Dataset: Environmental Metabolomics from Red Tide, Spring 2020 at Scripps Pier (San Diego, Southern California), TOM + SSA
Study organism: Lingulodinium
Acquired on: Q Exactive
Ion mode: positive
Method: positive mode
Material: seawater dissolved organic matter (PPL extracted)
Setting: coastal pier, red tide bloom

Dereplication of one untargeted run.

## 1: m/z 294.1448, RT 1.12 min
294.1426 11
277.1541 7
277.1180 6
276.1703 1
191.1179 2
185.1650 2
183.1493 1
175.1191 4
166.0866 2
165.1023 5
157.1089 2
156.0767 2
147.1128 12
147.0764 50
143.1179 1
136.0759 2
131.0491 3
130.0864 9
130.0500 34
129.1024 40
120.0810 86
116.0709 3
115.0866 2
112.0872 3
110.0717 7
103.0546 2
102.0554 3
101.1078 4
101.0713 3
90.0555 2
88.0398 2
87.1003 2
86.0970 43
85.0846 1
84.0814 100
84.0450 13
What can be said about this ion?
Tentative: Phe-Gln (C14H19N3O4, [M+H]+), NC(=O)CCC(NC(=O)C(N)Cc1ccccc1)C(=O)O, or a close isomer.
Fragment ions: 294.1426: C14H20N3O4+ (precursor) | 277.1180: C14H17N2O4+ (NH3 lost) | 191.1179: C11H15N2O+ (C3H5NO3 lost) | 165.1023: C9H13N2O+ (C5H7NO3 lost) | 147.1128: C6H15N2O2+ (C8H5NO2 lost) | 147.0764: C5H11N2O3+ (C9H9NO lost) | 131.0491: C9H7O+ (C5H13N3O3 lost) | 130.0864: C6H12NO2+ (C8H8N2O2 lost) | 130.0500: C5H8NO3+ (C9H12N2O lost) | 101.1078: C5H13N2+ (C9H7NO4 lost) | 101.0713: C4H9N2O+ (C10H11NO3 lost) | 90.0555: C3H8NO2+ | 86.0970: C5H12N+ | 84.0814: C5H10N+ | 84.0450: C4H6NO+

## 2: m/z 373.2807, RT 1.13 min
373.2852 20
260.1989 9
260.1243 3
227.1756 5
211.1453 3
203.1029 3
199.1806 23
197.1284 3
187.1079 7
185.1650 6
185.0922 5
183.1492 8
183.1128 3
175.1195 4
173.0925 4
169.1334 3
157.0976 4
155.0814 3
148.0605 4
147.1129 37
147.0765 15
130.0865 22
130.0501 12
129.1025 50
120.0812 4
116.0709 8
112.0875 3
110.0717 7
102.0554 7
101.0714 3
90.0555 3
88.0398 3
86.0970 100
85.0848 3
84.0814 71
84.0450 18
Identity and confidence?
[M+H]+ of C18H36N4O4. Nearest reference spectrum isoleucylisoleucyllysine, CCC(C)C(N)C(=O)NC(C(=O)NC(CCCCN)C(=O)O)C(C)CC; the fit is partial, so an isomer is as likely.
Fragment ions: 373.2852: C18H37N4O4+ (precursor) | 227.1756: C12H23N2O2+ (C6H14N2O2 lost) | 199.1806: C11H23N2O+ (C7H14N2O3 lost) | 183.1128: C9H15N2O2+ (C9H22N2O2 lost) | 147.1129: C6H15N2O2+ | 130.0865: C6H12NO2+ | 130.0501: C5H8NO3+ | 116.0709: C5H10NO2+ | 110.0717: C5H8N3+ | 102.0554: C4H8NO2+ | 86.0970: C5H12N+ | 84.0814: C5H10N+ | 84.0450: C4H6NO+

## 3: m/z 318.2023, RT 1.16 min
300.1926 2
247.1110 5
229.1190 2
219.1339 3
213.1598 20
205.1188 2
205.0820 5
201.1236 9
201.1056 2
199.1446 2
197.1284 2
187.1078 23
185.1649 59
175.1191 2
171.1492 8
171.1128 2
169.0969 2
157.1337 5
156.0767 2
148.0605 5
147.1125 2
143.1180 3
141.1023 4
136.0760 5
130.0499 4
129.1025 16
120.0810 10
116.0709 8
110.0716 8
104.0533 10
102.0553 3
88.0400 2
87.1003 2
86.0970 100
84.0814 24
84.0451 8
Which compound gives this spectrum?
Likely formula C14H27N3O5 ([M+H]+, ion C14H28N3O5+). Class: Polypeptides.
Fragment ions: 213.1598: C11H21N2O2+ (C3H7NO3 lost) | 205.0820: C7H13N2O5+ (C7H15N lost) | 201.1236: C9H17N2O3+ (C5H11NO2 lost) | 187.1078: C8H15N2O3+ (C6H13NO2 lost) | 185.1649: C10H21N2O+ (C4H7NO4 lost) | 171.1492: C9H19N2O+ (C5H9NO4 lost) | 157.1337: C8H17N2O+ (C6H11NO4 lost) | 148.0605: C5H10NO4+ (C9H18N2O lost) | 136.0760: C8H10NO+ (C6H18N2O4 lost) | 116.0709: C5H10NO2+ | 110.0716: C5H8N3+ | 86.0970: C5H12N+ | 84.0814: C5H10N+ | 84.0451: C4H6NO+

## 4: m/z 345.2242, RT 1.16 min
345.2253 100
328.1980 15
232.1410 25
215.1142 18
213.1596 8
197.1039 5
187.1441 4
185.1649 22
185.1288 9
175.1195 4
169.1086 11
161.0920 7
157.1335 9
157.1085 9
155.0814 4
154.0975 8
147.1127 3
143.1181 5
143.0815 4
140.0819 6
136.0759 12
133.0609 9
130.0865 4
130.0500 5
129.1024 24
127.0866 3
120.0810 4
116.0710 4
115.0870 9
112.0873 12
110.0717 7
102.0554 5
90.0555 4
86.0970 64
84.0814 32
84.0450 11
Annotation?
Likely formula C14H28N6O4 ([M+H]+, ion C14H29N6O4+).
Fragment ions: 345.2253: C14H29N6O4+ (precursor) | 328.1980: C14H26N5O4+ (NH3 lost) | 232.1410: C8H18N5O3+ (C6H11NO lost) | 215.1142: C8H15N4O3+ (C6H14N2O lost) | 213.1596: C11H21N2O2+ (C3H8N4O2 lost) | 197.1039: C8H13N4O2+ (C6H16N2O2 lost) | 187.1441: C9H19N2O2+ (C5H10N4O2 lost) | 185.1649: C10H21N2O+ (C4H8N4O3 lost) | 185.1288: C9H17N2O2+ (C5H12N4O2 lost) | 175.1195: C6H15N4O2+ (C8H14N2O2 lost) | 169.1086: C7H13N4O+ (C7H16N2O3 lost) | 161.0920: C6H13N2O3+ (C8H16N4O lost) | 157.1335: C8H17N2O+ (C6H12N4O3 lost) | 157.1085: C6H13N4O+ (C8H16N2O3 lost) | 155.0814: C7H11N2O2+ (C7H18N4O2 lost) | 154.0975: C7H12N3O+ (C7H17N3O3 lost) | 147.1127: C6H15N2O2+ (C8H14N4O2 lost) | 143.1181: C7H15N2O+ | 143.0815: C6H11N2O2+ | 140.0819: C6H10N3O+ | 136.0759: C8H10NO+ | 133.0609: C4H9N2O3+ | 130.0865: C6H12NO2+ | 130.0500: C5H8NO3+ | 127.0866: C6H11N2O+ | 116.0710: C5H10NO2+ | 115.0870: C5H11N2O+ | 112.0873: C5H10N3+ | 110.0717: C5H8N3+ | 102.0554: C4H8NO2+ | 90.0555: C3H8NO2+ | 86.0970: C5H12N+ | 84.0814: C5H10N+ | 84.0450: C4H6NO+

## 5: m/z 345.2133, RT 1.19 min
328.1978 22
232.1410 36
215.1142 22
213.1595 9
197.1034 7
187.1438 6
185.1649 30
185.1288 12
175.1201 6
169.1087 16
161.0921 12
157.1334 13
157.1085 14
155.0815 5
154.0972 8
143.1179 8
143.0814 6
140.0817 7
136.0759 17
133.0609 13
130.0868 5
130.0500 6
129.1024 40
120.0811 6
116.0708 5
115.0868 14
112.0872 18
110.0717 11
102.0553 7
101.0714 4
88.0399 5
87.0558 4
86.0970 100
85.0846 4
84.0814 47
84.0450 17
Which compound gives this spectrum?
Likely formula C15H28N4O5 ([M+H]+, ion C15H29N4O5+). Class: Polypeptides.
Fragment ions: 215.1142: C8H15N4O3+ (C7H14O2 lost) | 213.1595: C11H21N2O2+ (C4H8N2O3 lost) | 197.1034: C8H13N4O2+ (C7H16O3 lost) | 187.1438: C9H19N2O2+ (C6H10N2O3 lost) | 185.1649: C10H21N2O+ (C5H8N2O4 lost) | 185.1288: C9H17N2O2+ (C6H12N2O3 lost) | 175.1201: C6H15N4O2+ (C9H14O3 lost) | 169.1087: C7H13N4O+ (C8H16O4 lost) | 161.0921: C6H13N2O3+ (C9H16N2O2 lost) | 157.1334: C8H17N2O+ (C7H12N2O4 lost) | 157.1085: C6H13N4O+ (C9H16O4 lost) | 155.0815: C7H11N2O2+ (C8H18N2O3 lost) | 154.0972: C7H12N3O+ (C8H17NO4 lost) | 143.1179: C7H15N2O+ | 143.0814: C6H11N2O2+ | 140.0817: C6H10N3O+ | 136.0759: C8H10NO+ | 133.0609: C4H9N2O3+ | 130.0868: C6H12NO2+ | 130.0500: C5H8NO3+ | 116.0708: C5H10NO2+ | 115.0868: C5H11N2O+ | 112.0872: C5H10N3+ | 110.0717: C5H8N3+ | 102.0553: C4H8NO2+ | 101.0714: C4H9N2O+ | 88.0399: C3H6NO2+ | 87.0558: C3H7N2O+ | 86.0970: C5H12N+ | 84.0814: C5H10N+ | 84.0450: C4H6NO+

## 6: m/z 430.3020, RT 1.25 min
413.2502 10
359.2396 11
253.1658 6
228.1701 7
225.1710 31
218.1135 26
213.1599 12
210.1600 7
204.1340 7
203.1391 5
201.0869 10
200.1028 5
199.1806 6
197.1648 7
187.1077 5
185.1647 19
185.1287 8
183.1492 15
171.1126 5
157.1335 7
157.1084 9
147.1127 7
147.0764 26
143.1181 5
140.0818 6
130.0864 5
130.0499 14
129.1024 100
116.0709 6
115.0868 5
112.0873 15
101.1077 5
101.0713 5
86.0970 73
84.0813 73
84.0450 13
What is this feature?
Likely formula C20H39N5O5 ([M+H]+, ion C20H40N5O5+).
Fragment ions: 253.1658: C12H21N4O2+ (C8H19NO3 lost) | 228.1701: C11H22N3O2+ | 225.1710: C11H21N4O+ | 218.1135: C8H16N3O4+ | 213.1599: C11H21N2O2+ | 210.1600: C11H20N3O+ | 204.1340: C8H18N3O3+ | 203.1391: C9H19N2O3+ | 201.0869: C8H13N2O4+ | 200.1028: C8H14N3O3+ | 199.1806: C11H23N2O+ | 197.1648: C11H21N2O+ | 187.1077: C8H15N2O3+ | 185.1647: C10H21N2O+ | 185.1287: C9H17N2O2+ | 183.1492: C10H19N2O+ | 171.1126: C8H15N2O2+ | 157.1335: C8H17N2O+ | 157.1084: C6H13N4O+ | 147.1127: C6H15N2O2+ | 147.0764: C5H11N2O3+ | 143.1181: C7H15N2O+ | 140.0818: C6H10N3O+ | 130.0864: C6H12NO2+ | 130.0499: C5H8NO3+ | 116.0709: C5H10NO2+ | 115.0868: C5H11N2O+ | 112.0873: C5H10N3+ | 101.1077: C5H13N2+ | 101.0713: C4H9N2O+ | 86.0970: C5H12N+ | 84.0813: C5H10N+ | 84.0450: C4H6NO+

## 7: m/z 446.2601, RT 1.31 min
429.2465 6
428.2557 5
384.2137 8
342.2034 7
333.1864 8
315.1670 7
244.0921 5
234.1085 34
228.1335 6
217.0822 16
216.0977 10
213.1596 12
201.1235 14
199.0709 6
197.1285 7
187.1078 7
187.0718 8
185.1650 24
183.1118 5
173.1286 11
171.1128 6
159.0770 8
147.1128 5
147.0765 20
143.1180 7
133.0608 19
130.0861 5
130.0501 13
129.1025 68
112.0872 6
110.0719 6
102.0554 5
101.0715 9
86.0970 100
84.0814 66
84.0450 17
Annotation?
Likely formula C19H35N5O7 ([M+H]+, ion C19H36N5O7+). Class: Polypeptides.
Fragment ions: 384.2137: C18H30N3O6+ (CH6N2O lost) | 342.2034: C16H28N3O5+ (C3H8N2O2 lost) | 315.1670: C13H23N4O5+ (C6H13NO2 lost) | 234.1085: C8H16N3O5+ | 217.0822: C8H13N2O5+ | 216.0977: C8H14N3O4+ | 213.1596: C11H21N2O2+ | 201.1235: C9H17N2O3+ | 199.0709: C8H11N2O4+ | 197.1285: C10H17N2O2+ | 187.1078: C8H15N2O3+ | 187.0718: C7H11N2O4+ | 185.1650: C10H21N2O+ | 173.1286: C8H17N2O2+ | 171.1128: C8H15N2O2+ | 159.0770: C6H11N2O3+ | 147.1128: C6H15N2O2+ | 147.0765: C5H11N2O3+ | 143.1180: C7H15N2O+ | 133.0608: C4H9N2O3+ | 130.0861: C6H12NO2+ | 130.0501: C5H8NO3+ | 112.0872: C5H10N3+ | 110.0719: C5H8N3+ | 102.0554: C4H8NO2+ | 101.0715: C4H9N2O+ | 86.0970: C5H12N+ | 84.0814: C5H10N+ | 84.0450: C4H6NO+

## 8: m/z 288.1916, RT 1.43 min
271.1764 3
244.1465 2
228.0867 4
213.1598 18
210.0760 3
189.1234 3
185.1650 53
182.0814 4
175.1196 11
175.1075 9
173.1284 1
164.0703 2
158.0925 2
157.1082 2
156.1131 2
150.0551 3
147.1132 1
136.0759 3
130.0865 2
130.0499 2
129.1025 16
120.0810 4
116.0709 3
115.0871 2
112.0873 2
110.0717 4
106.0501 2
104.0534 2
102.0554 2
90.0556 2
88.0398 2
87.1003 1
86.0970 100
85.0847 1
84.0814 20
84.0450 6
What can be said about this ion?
Likely formula C13H25N3O4 ([M+H]+, ion C13H26N3O4+). Class: Polypeptides.
Fragment ions: 213.1598: C11H21N2O2+ (C2H5NO2 lost) | 185.1650: C10H21N2O+ (C3H5NO3 lost) | 175.1075: C7H15N2O3+ (C6H11NO lost) | 86.0970: C5H12N+ | 84.0814: C5H10N+ | 84.0450: C4H6NO+

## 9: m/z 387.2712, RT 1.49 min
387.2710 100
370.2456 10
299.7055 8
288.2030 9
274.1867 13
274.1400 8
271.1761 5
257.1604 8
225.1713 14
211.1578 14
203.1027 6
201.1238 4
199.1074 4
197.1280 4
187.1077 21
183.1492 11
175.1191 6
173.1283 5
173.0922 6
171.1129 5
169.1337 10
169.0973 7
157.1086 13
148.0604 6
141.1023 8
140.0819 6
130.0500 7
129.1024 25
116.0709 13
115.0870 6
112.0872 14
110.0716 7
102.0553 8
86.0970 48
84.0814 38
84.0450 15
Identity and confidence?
Likely formula C17H34N6O4 ([M+H]+, ion C17H35N6O4+).
Fragment ions: 387.2710: C17H35N6O4+ (precursor) | 370.2456: C17H32N5O4+ (NH3 lost) | 288.2030: C12H26N5O3+ (C5H9NO lost) | 271.1761: C12H23N4O3+ (C5H12N2O lost) | 257.1604: C11H21N4O3+ (C6H14N2O lost) | 225.1713: C11H21N4O+ (C6H14N2O3 lost) | 203.1027: C8H15N2O4+ (C9H20N4 lost) | 201.1238: C9H17N2O3+ (C8H18N4O lost) | 199.1074: C9H15N2O3+ (C8H20N4O lost) | 197.1280: C10H17N2O2+ (C7H18N4O2 lost) | 187.1077: C8H15N2O3+ | 183.1492: C10H19N2O+ | 175.1191: C6H15N4O2+ | 173.1283: C8H17N2O2+ | 173.0922: C7H13N2O3+ | 171.1129: C8H15N2O2+ | 169.1337: C9H17N2O+ | 169.0973: C8H13N2O2+ | 157.1086: C6H13N4O+ | 148.0604: C5H10NO4+ | 141.1023: C7H13N2O+ | 140.0819: C6H10N3O+ | 130.0500: C5H8NO3+ | 116.0709: C5H10NO2+ | 115.0870: C5H11N2O+ | 112.0872: C5H10N3+ | 110.0716: C5H8N3+ | 102.0553: C4H8NO2+ | 86.0970: C5H12N+ | 84.0814: C5H10N+ | 84.0450: C4H6NO+

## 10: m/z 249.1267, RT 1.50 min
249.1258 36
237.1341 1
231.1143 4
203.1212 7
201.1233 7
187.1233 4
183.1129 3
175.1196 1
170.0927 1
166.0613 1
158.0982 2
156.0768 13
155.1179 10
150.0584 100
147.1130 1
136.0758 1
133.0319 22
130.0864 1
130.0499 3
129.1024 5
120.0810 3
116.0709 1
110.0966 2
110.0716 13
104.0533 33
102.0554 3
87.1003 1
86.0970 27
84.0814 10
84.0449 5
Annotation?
Level 3: related to the [M+H]+ ion of Glycyl-dl-methionine, CSCCC(NC(=O)CN)C(=O)O, with +C3H6 (+42.0470 Da). (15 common, 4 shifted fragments) Likely C10H20N2O3S, observed as [M+H]+. Treat the relationship as a lead only.
Fragment ions: 249.1258: C10H21N2O3S+ (precursor) | 203.1212: C9H19N2OS+ (CH2O2 lost) | 201.1233: C9H17N2O3+ (CH4S lost) | 183.1129: C9H15N2O2+ (CH6OS lost) | 155.1179: C8H15N2O+ (C2H6O2S lost) | 150.0584: C5H12NO2S+ (C5H9NO lost) | 136.0758: C8H10NO+ (C2H11NO2S lost) | 133.0319: C5H9O2S+ (C5H12N2O lost) | 130.0864: C6H12NO2+ (C4H9NOS lost) | 130.0499: C5H8NO3+ (C5H13NS lost) | 116.0709: C5H10NO2+ (C5H11NOS lost) | 110.0966: C7H12N+ (C3H9NO3S lost) | 104.0533: C4H10NS+ (C6H11NO3 lost) | 102.0554: C4H8NO2+ (C6H13NOS lost) | 86.0970: C5H12N+ (C5H9NO3S lost) | 84.0814: C5H10N+ (C5H11NO3S lost) | 84.0449: C4H6NO+ (C6H15NO2S lost)

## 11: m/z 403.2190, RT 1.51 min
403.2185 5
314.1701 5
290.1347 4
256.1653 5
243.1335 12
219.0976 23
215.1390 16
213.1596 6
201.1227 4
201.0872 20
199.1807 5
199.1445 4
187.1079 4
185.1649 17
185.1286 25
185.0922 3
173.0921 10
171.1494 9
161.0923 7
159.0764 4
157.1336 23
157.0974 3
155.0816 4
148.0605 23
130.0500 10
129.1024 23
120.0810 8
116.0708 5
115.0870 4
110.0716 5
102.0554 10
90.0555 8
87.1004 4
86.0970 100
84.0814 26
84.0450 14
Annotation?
Likely formula C17H30N4O7 ([M+H]+, ion C17H31N4O7+). Class: Polypeptides.
Fragment ions: 403.2185: C17H31N4O7+ (precursor) | 290.1347: C11H20N3O6+ (C6H11NO lost) | 256.1653: C12H22N3O3+ (C5H9NO4 lost) | 243.1335: C11H19N2O4+ (C6H12N2O3 lost) | 219.0976: C8H15N2O5+ (C9H16N2O2 lost) | 215.1390: C10H19N2O3+ (C7H12N2O4 lost) | 213.1596: C11H21N2O2+ (C6H10N2O5 lost) | 201.0872: C8H13N2O4+ | 199.1807: C11H23N2O+ | 199.1445: C10H19N2O2+ | 185.1649: C10H21N2O+ | 185.1286: C9H17N2O2+ | 173.0921: C7H13N2O3+ | 171.1494: C9H19N2O+ | 161.0923: C6H13N2O3+ | 157.1336: C8H17N2O+ | 155.0816: C7H11N2O2+ | 148.0605: C5H10NO4+ | 130.0500: C5H8NO3+ | 116.0708: C5H10NO2+ | 110.0716: C5H8N3+ | 102.0554: C4H8NO2+ | 90.0555: C3H8NO2+ | 86.0970: C5H12N+ | 84.0814: C5H10N+ | 84.0450: C4H6NO+

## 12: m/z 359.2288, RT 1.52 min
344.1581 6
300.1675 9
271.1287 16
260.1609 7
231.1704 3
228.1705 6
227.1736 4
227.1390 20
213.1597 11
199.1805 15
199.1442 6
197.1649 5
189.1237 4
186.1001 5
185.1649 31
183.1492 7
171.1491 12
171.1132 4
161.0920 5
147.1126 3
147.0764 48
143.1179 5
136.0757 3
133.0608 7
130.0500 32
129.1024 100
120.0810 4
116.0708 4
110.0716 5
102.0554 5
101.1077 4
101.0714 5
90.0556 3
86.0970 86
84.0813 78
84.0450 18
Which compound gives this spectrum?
Likely formula C16H30N4O5 ([M+H]+, ion C16H31N4O5+). Class: Polypeptides.
Fragment ions: 271.1287: C12H19N2O5+ (C4H12N2 lost) | 260.1609: C11H22N3O4+ (C5H9NO lost) | 228.1705: C11H22N3O2+ (C5H9NO3 lost) | 227.1390: C11H19N2O3+ (C5H12N2O2 lost) | 213.1597: C11H21N2O2+ (C5H10N2O3 lost) | 199.1805: C11H23N2O+ (C5H8N2O4 lost) | 199.1442: C10H19N2O2+ (C6H12N2O3 lost) | 197.1649: C11H21N2O+ (C5H10N2O4 lost) | 185.1649: C10H21N2O+ (C6H10N2O4 lost) | 183.1492: C10H19N2O+ (C6H12N2O4 lost) | 171.1491: C9H19N2O+ (C7H12N2O4 lost) | 171.1132: C8H15N2O2+ (C8H16N2O3 lost) | 161.0920: C6H13N2O3+ (C10H18N2O2 lost) | 147.0764: C5H11N2O3+ | 143.1179: C7H15N2O+ | 133.0608: C4H9N2O3+ | 130.0500: C5H8NO3+ | 116.0708: C5H10NO2+ | 110.0716: C5H8N3+ | 102.0554: C4H8NO2+ | 101.1077: C5H13N2+ | 101.0714: C4H9N2O+ | 86.0970: C5H12N+ | 84.0813: C5H10N+ | 84.0450: C4H6NO+

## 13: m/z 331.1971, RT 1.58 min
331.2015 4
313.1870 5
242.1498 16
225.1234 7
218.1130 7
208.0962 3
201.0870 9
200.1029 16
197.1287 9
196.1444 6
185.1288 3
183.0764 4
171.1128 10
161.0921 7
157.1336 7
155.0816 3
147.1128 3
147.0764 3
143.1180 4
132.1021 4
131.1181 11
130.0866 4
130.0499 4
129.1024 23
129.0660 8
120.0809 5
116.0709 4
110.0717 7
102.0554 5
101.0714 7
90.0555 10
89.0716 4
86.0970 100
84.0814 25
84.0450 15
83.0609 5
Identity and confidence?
Likely formula C14H26N4O5 ([M+H]+, ion C14H27N4O5+).
Fragment ions: 331.2015: C14H27N4O5+ (precursor) | 313.1870: C14H25N4O4+ (H2O lost) | 242.1498: C11H20N3O3+ (C3H7NO2 lost) | 225.1234: C11H17N2O3+ (C3H10N2O2 lost) | 218.1130: C8H16N3O4+ (C6H11NO lost) | 201.0870: C8H13N2O4+ (C6H14N2O lost) | 200.1029: C8H14N3O3+ (C6H13NO2 lost) | 197.1287: C10H17N2O2+ (C4H10N2O3 lost) | 196.1444: C10H18N3O+ (C4H9NO4 lost) | 171.1128: C8H15N2O2+ (C6H12N2O3 lost) | 161.0921: C6H13N2O3+ (C8H14N2O2 lost) | 157.1336: C8H17N2O+ (C6H10N2O4 lost) | 131.1181: C6H15N2O+ | 130.0499: C5H8NO3+ | 129.0660: C5H9N2O2+ | 110.0717: C5H8N3+ | 102.0554: C4H8NO2+ | 101.0714: C4H9N2O+ | 90.0555: C3H8NO2+ | 86.0970: C5H12N+ | 84.0814: C5H10N+ | 84.0450: C4H6NO+ | 83.0609: C4H7N2+

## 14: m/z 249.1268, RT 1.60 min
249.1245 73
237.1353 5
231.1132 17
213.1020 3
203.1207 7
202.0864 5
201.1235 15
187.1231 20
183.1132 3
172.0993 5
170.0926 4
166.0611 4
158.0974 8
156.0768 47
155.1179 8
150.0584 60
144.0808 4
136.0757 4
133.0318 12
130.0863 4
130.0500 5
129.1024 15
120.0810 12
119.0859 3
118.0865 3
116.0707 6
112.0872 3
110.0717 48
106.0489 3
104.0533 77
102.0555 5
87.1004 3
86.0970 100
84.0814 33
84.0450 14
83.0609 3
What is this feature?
No annotation.

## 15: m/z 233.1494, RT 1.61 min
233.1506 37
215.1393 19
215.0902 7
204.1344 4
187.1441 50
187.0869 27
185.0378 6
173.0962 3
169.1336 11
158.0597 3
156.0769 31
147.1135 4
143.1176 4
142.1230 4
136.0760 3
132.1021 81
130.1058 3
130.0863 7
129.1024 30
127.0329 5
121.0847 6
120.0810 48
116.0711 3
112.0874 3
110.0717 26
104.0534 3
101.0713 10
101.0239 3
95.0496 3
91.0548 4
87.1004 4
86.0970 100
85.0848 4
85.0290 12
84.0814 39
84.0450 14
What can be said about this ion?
Likely formula C10H20N2O4 ([M+H]+, ion C10H21N2O4+). Class: Carboxylic acids and derivatives.
Possible structures for C10H20N2O4 [M+H]+ (probability): Threonylleucine, CC(C)CC(NC(=O)C(N)C(C)O)C(=O)O, p=0.06 | Thr-Ile, CCC(C)C(NC(=O)C(N)C(C)O)C(=O)O, p=0.04 | none of these, p=0.90
Fragment ions: 233.1506: C10H21N2O4+ (precursor) | 215.1393: C10H19N2O3+ (H2O lost) | 187.1441: C9H19N2O2+ (CH2O2 lost) | 169.1336: C9H17N2O+ (CH2O2 + H2O lost) | 143.1176: C7H15N2O+ (C3H6O3 lost) | 132.1021: C6H14NO2+ (C4H7NO2 lost) | 130.0863: C6H12NO2+ (C4H9NO2 lost) | 101.0713: C4H9N2O+ (C6H12O3 lost) | 86.0970: C5H12N+ (C5H9NO4 lost) | 85.0290: C4H5O2+ (C6H16N2O2 lost) | 84.0814: C5H10N+ (C5H11NO4 lost) | 84.0450: C4H6NO+ (C6H15NO3 lost)

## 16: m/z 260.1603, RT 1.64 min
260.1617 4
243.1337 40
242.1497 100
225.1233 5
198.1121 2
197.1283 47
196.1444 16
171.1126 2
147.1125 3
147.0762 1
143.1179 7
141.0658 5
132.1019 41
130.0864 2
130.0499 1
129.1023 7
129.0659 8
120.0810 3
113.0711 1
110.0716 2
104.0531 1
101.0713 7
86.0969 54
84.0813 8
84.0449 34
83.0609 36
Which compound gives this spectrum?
Likely formula C11H21N3O4 ([M+H]+, ion C11H22N3O4+). Class: Carboxylic acids and derivatives.
Possible structures for C11H21N3O4 [M+H]+ (probability): Gln-Ile, CCC(C)C(NC(=O)C(N)CCC(N)=O)C(=O)O, p=0.10 | Gln-Leu, CC(C)CC(NC(=O)C(N)CCC(N)=O)C(=O)O, p=0.06 | none of these, p=0.84
Fragment ions: 260.1617: C11H22N3O4+ (precursor) | 243.1337: C11H19N2O4+ (NH3 lost) | 242.1497: C11H20N3O3+ (H2O lost) | 225.1233: C11H17N2O3+ (H2O + NH3 lost) | 197.1283: C10H17N2O2+ (CH5NO2 lost) | 196.1444: C10H18N3O+ (CH2O2 + H2O lost) | 143.1179: C7H15N2O+ (C4H7NO3 lost) | 141.0658: C6H9N2O2+ (C5H13NO2 lost) | 132.1019: C6H14NO2+ (C5H8N2O2 lost) | 129.0659: C5H9N2O2+ (C6H13NO2 lost) | 101.0713: C4H9N2O+ (C7H13NO3 lost) | 86.0969: C5H12N+ (C6H10N2O4 lost) | 84.0813: C5H10N+ (C6H12N2O4 lost) | 84.0449: C4H6NO+ (C7H16N2O3 lost) | 83.0609: C4H7N2+ (C7H15NO4 lost)

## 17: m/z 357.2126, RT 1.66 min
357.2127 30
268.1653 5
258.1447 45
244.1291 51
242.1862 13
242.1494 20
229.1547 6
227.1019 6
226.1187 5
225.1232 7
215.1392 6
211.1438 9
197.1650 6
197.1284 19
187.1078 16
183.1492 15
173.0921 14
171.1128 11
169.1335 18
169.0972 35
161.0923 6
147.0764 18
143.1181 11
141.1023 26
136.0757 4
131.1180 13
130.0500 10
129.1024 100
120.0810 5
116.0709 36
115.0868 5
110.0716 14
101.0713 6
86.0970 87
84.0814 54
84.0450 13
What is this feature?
Likely formula C16H28N4O5 ([M+H]+, ion C16H29N4O5+).
Fragment ions: 357.2127: C16H29N4O5+ (precursor) | 268.1653: C13H22N3O3+ (C3H7NO2 lost) | 258.1447: C11H20N3O4+ (C5H9NO lost) | 244.1291: C10H18N3O4+ (C6H11NO lost) | 242.1862: C12H24N3O2+ (C4H5NO3 lost) | 242.1494: C11H20N3O3+ (C5H9NO2 lost) | 229.1547: C11H21N2O3+ (C5H8N2O2 lost) | 226.1187: C10H16N3O3+ (C6H13NO2 lost) | 225.1232: C11H17N2O3+ (C5H12N2O2 lost) | 215.1392: C10H19N2O3+ (C6H10N2O2 lost) | 211.1438: C11H19N2O2+ (C5H10N2O3 lost) | 197.1650: C11H21N2O+ (C5H8N2O4 lost) | 197.1284: C10H17N2O2+ (C6H12N2O3 lost) | 187.1078: C8H15N2O3+ (C8H14N2O2 lost) | 183.1492: C10H19N2O+ (C6H10N2O4 lost) | 173.0921: C7H13N2O3+ (C9H16N2O2 lost) | 171.1128: C8H15N2O2+ (C8H14N2O3 lost) | 169.1335: C9H17N2O+ (C7H12N2O4 lost) | 169.0972: C8H13N2O2+ (C8H16N2O3 lost) | 161.0923: C6H13N2O3+ (C10H16N2O2 lost) | 147.0764: C5H11N2O3+ | 143.1181: C7H15N2O+ | 141.1023: C7H13N2O+ | 136.0757: C8H10NO+ | 131.1180: C6H15N2O+ | 130.0500: C5H8NO3+ | 116.0709: C5H10NO2+ | 115.0868: C5H11N2O+ | 110.0716: C5H8N3+ | 101.0713: C4H9N2O+ | 86.0970: C5H12N+ | 84.0814: C5H10N+ | 84.0450: C4H6NO+

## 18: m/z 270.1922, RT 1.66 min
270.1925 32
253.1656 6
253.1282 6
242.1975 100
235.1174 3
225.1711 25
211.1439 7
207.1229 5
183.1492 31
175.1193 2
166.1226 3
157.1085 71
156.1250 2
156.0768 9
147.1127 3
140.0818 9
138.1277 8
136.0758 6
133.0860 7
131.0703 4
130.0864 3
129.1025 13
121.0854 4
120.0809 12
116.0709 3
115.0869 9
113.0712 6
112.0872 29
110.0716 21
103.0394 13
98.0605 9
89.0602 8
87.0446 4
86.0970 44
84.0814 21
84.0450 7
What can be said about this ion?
Composition C12H24N5O2+; not identified further. Class: Carboxylic acids and derivatives.
Fragment ions: 270.1925: C12H24N5O2+ (precursor) | 253.1656: C12H21N4O2+ (NH3 lost) | 242.1975: C11H24N5O+ (CO lost) | 225.1711: C11H21N4O+ (CH3NO lost) | 211.1439: C11H19N2O2+ (CH5N3 lost) | 183.1492: C10H19N2O+ (C2H5N3O lost) | 157.1085: C6H13N4O+ (C6H11NO lost) | 156.0768: C6H10N3O2+ (C6H14N2 lost) | 140.0818: C6H10N3O+ (C6H14N2O lost) | 138.1277: C9H16N+ (C3H8N4O2 lost) | 136.0758: C8H10NO+ (C4H14N4O lost) | 115.0869: C5H11N2O+ (C7H13N3O lost) | 113.0712: C5H9N2O+ (C7H15N3O lost) | 112.0872: C5H10N3+ (C7H14N2O2 lost) | 110.0716: C5H8N3+ (C7H16N2O2 lost) | 98.0605: C5H8NO+ (C7H16N4O lost) | 86.0970: C5H12N+ (C7H12N4O2 lost) | 84.0814: C5H10N+ (C7H14N4O2 lost) | 84.0450: C4H6NO+ (C8H18N4O lost)
